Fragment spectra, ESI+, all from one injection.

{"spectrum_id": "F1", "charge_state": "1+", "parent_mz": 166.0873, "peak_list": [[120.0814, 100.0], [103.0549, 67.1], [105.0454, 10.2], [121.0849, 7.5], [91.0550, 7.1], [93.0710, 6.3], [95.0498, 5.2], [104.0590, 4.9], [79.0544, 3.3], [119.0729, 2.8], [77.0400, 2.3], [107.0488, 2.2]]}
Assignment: C9H11NO2, seen as [M+H]+. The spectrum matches Phenylalanine, NC(Cc1ccccc1)C(=O)O (MSI level 2). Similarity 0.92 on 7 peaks. Retention 30 s.
Peaks:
- 120.0814 C8H10N+ phenylalanine immonium
- 103.0549 C8H7+ (CH5NO2 lost)
- 95.0498 C6H7O+ (C3H5NO lost)
- 93.0710 C7H9+ from *Cc1ccccc1
- 91.0550 C7H7+ benzyl/tropylium
- 79.0544 C6H7+ from *c1ccccc1

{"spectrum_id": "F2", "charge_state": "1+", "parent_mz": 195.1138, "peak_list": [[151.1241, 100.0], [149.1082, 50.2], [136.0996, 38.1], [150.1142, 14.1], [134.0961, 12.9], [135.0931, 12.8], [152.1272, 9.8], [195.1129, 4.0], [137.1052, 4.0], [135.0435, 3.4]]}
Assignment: Ion C10H15N2O2+, likely [M+H]+ of C10H14N2O2; structure open. Confidence 0.89. Retention 208 s.
Peaks:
- 195.1129 C10H15N2O2+ precursor
- 151.1241 C9H15N2+ (CO2 lost)
- 149.1082 C9H13N2+ (CH2O2 lost)
- 136.0996 C8H12N2+•
- 135.0931 C8H11N2+ (C2H4O2 lost)

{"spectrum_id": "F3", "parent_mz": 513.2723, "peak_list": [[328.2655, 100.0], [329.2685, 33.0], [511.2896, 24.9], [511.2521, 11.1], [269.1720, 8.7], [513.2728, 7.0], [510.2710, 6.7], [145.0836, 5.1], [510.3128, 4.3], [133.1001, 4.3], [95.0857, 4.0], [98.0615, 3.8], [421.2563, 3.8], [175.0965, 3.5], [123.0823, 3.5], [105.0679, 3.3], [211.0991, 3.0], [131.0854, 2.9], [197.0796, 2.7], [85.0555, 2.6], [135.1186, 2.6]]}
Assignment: No confident match or formula. Retention 369 s.

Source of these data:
Source given for the study: food metagenome
MS platform: maXis
Method: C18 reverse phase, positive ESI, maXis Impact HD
Extract: ethanol-water
Material: food
Dataset: GFOP - Food - Plate1-26;28
